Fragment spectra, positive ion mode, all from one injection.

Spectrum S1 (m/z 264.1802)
115.075: 100.0 "C6H11O2+ (C6H15NO3 lost)" / 87.044: 73.1 "C4H7O2+ (C8H19NO3 lost)" / 101.060: 55.2 "C5H9O2+ (C7H17NO3 lost)" / 229.142: 44.5 / 119.070: 44.4 "C5H11O3+ (C7H15NO2 lost)" / 109.101: 42.7 "C8H13+ (C4H13NO5 lost)" / 55.055: 34.9 "C4H7+" / 74.097: 31.9 / 93.070: 31.4 "C7H9+ (C5H17NO5 lost)" / 247.134: 31.2
Result: Ion formula C12H26NO5+; adduct and structure open. Estimated probability 0.97. Retention 145 s.

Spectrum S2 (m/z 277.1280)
69.034: 100.0 "C4H5O+" / 87.044: 64.2 "C4H7O2+ (C8H14O5 lost)" / 101.060: 59.1 "C5H9O2+ (C7H12O5 lost)" / 105.055: 46.3 "C4H9O3+ (C8H12O4 lost)" / 119.070: 39.1 "C5H11O3+ (C7H10O4 lost)" / 59.050: 37.1 "C3H7O+" / 73.029: 24.3 "C3H5O2+" / 141.055: 12.7 "C7H9O3+ (C5H12O4 lost)" / 191.092: 7.4 "C8H15O5+ (C4H6O2 lost)" / 159.065: 6.5 "C7H11O4+ (C5H10O3 lost)"
Result: C12H21O7+; most likely C12H20O7 as [M+H]+. No structure assigned. Estimated probability 0.99. Retention 143 s.
Chance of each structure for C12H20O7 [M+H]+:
- 3R-[3R-(3R-Hydroxybutyryloxy)-butyryloxy)buteric acid, CC(O)CC(=O)OC(C)CC(=O)OC(C)CC(=O)O: 12%
- COC(=O)CC(C)OC(=O)CC(C)OC(=O)CCO (in silico): 3%
- none of these: 85%

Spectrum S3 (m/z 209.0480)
87.044: 100.0 "C4H7O2+ (C3H6O3S lost)" / 105.001: 52.2 "C3H5O2S+ (C4H8O3 lost)" / 84.960: 27.2 / 119.016: 20.9 "C4H7O2S+ (C3H6O3 lost)" / 55.018: 16.3 "C3H3O+ (C4H10O4S lost)" / 143.997: 11.6 / 191.082: 10.8 / 55.055: 10.0 "C4H7+ (C3H6O5S lost)" / 166.073: 8.2 / 149.061: 7.3
Result: C7H13O5S+; most likely C7H12O5S as [M+H]+. No structure assigned. Estimated probability 0.93. Retention 34 s.
Chance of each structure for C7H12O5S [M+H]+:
- COC(=O)CCS(=O)CCC(=O)O (in silico): 20%
- none of these: 80%

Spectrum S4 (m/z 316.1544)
316.154: 100.0 "C18H22NO4+ (precursor)" / 136.076: 45.5 "C8H10NO+ (C10H12O3 lost)" / 107.049: 23.0 "C7H7O+" / 70.066: 19.4 "C4H8N+" / 116.071: 12.8 "C5H10NO2+" / 203.103: 12.6 / 86.097: 7.2 "C5H12N+" / 149.060: 7.0 "C9H9O2+ (C9H13NO2 lost)" / 166.087: 5.7 "C9H12NO2+ (C9H10O2 lost)" / 91.055: 3.9 "C7H7+"
Result: C18H22NO4+; most likely C18H21NO4 as [M+H]+. No structure assigned. Estimated probability 0.81. Retention 41 s.

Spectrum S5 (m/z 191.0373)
119.016: 100.0 "C4H7O2S+ (C3H4O2 lost)" / 167.977: 41.5 / 87.044: 36.7 "C4H7O2+ (C3H4O2S lost)" / 139.982: 24.3 / 116.966: 18.0 / 55.018: 14.8 "C3H3O+ (C4H8O3S lost)" / 149.941: 3.4 / 105.963: 3.3 / 115.039: 3.3 / 131.034: 3.2
Result: Ion formula C7H11O4S+; adduct and structure open. Estimated probability 0.91. Retention 61 s.

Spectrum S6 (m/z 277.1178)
277.118: 100.0 "C14H17N2O4+ (precursor)" / 259.108: 72.1 "C14H15N2O3+ (H2O lost)" / 188.071: 17.7 "C11H10NO2+ (C3H7NO2 lost)" / 231.114: 9.3 "C13H15N2O2+ (CH2O2 lost)" / 205.097: 8.0 "C11H13N2O2+ (C3H4O2 lost)" / 213.923: 4.2 / 189.102: 4.0 "C11H13N2O+ (C3H4O3 lost)" / 189.075: 3.5 / 215.901: 3.3 / 259.134: 3.3
Result: C14H17N2O4+; most likely C14H16N2O4 as [M+H]+. No structure assigned. Estimated probability 0.82. Retention 92 s.

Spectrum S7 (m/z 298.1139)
152.057: 100.0 "C5H6N5O+ (C6H10O4 lost)" / 166.072: 22.5 "C6H8N5O+ (C5H8O4 lost)" / 298.115: 19.2 "C11H16N5O5+ (precursor)" / 143.118: 8.7 / 208.083: 6.7 "C8H10N5O2+ (C3H6O3 lost)" / 280.103: 5.0 "C11H14N5O4+ (H2O lost)" / 71.013: 4.4 "C3H3O2+" / 266.088: 4.3 "C10H12N5O4+ (CH4O lost)" / 87.044: 4.3 "C4H7O2+" / 194.067: 4.3 "C7H8N5O2+ (C4H8O3 lost)"
Result: Ion formula probably C11H16N5O5+. Estimated probability 0.60. Retention 28 s.

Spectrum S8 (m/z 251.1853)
59.050: 100.0 "C3H7O+ (C9H20O4 lost)" / 117.091: 15.3 "C6H13O2+ (C6H14O3 lost)" / 57.034: 8.5 "C3H5O+ (C9H22O4 lost)" / 102.092: 5.9 / 123.081: 5.2 "C8H11O+ (C4H16O4 lost)" / 123.117: 4.8 "C9H15+ (C3H12O5 lost)" / 99.045: 3.6 / 145.102: 3.5 / 81.070: 3.4 / 93.070: 3.3
Result: C12H27O5+; most likely C12H26O5 as [M+H]+. No structure assigned. Likely class: Organooxygen compounds. Estimated probability 0.96. Retention 129 s.
Chance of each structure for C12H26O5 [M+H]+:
- Tetrapropylene glycol, CC(O)COC(C)COC(C)COC(C)CO: 48%
- CC(O)COCC(C)OC(C)COCC(C)O: 5%
- 1-[2-[2-(2-hydroxypropoxy)propoxy]propoxy]propan-2-ol, CC(O)COCC(C)OCC(C)OCC(C)O: 4%
- CC(O)COC(C)COCC(C)OCC(C)O: 4%
- none of these: 39%

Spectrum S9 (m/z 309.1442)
120.081: 100.0 "C8H10N+ (C7H11NO5 lost)" / 180.102: 66.4 "C10H14NO2+ (C5H7NO3 lost)" / 84.045: 14.3 "C4H6NO+" / 130.050: 6.9 "C5H8NO3+ (C10H13NO2 lost)" / 121.065: 6.6 "C8H9O+ (C7H12N2O4 lost)" / 163.075: 6.5 "C10H11O2+ (C5H10N2O3 lost)" / 186.092: 5.6 "C12H12NO+ (C3H9NO4 lost)" / 93.070: 3.0 / 86.097: 2.7 / 181.106: 2.5
Result: C15H21N2O5+; most likely C15H20N2O5 as [M+H]+. No structure assigned. Likely class: Carboxylic acids and derivatives. Estimated probability 0.98. Retention 117 s.
Chance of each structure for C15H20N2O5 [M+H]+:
- COC(=O)C(Cc1ccccc1)NC(=O)CCC(N)C(=O)O (in silico): 23%
- none of these: 77%

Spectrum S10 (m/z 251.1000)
146.060: 100.0 "C9H8NO+ (CH8NNaO3 lost)" / 88.039: 13.9 "C3H6NO2+ (C7H10NNaO2 lost)" / 220.083: 13.5 / 232.929: 11.4 / 84.960: 10.7 / 210.951: 6.5 / 233.092: 3.7 / 147.064: 3.4 / 222.945: 2.1 / 214.918: 2.0
Result: Ion formula C10H16N2NaO4+; adduct and structure open. Another ion of the same compound would help confirm this. Estimated probability 0.94. Retention 39 s.

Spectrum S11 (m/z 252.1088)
220.083: 100.0 "C9H10N5O2+ (CH4O lost)" / 252.108: 81.2 "C10H14N5O3+ (precursor)" / 146.060: 41.1 / 88.040: 11.6 "C3H6NO2+ (C7H8N4O lost)" / 192.088: 6.4 "C8H10N5O+ (C2H4O2 lost)" / 210.951: 5.3 / 147.063: 4.8 / 189.007: 4.5 / 207.017: 4.4 / 136.062: 3.7
Result: Ion formula C10H14N5O3+; adduct and structure open. Estimated probability 0.99. Retention 37 s.

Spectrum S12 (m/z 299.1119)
153.055: 100.0 "C8H9O3+ (C6H10O4 lost)" / 181.050: 50.4 "C9H9O4+ (C5H10O3 lost)" / 73.029: 38.6 "C3H5O2+" / 299.108: 33.6 / 225.076: 31.5 "C11H13O5+ (C3H6O2 lost)" / 155.070: 25.8 "C8H11O3+ (C6H8O4 lost)" / 253.071: 24.1 "C12H13O6+ (C2H6O lost)" / 281.100: 20.7 / 95.049: 17.7 "C6H7O+" / 87.044: 17.2 "C4H7O2+"
Result: Ion formula C14H19O7+; adduct and structure open. Estimated probability 0.99. Retention 113 s.

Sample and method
Source given for the study: environmental samples
Acquired on: Q Exactive
Preparation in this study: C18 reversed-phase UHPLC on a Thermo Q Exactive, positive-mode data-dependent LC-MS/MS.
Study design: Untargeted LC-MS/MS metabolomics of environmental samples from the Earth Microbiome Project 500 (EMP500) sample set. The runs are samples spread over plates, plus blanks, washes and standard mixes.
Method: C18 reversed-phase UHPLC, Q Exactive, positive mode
Data set: EMP 500 Metabolomics
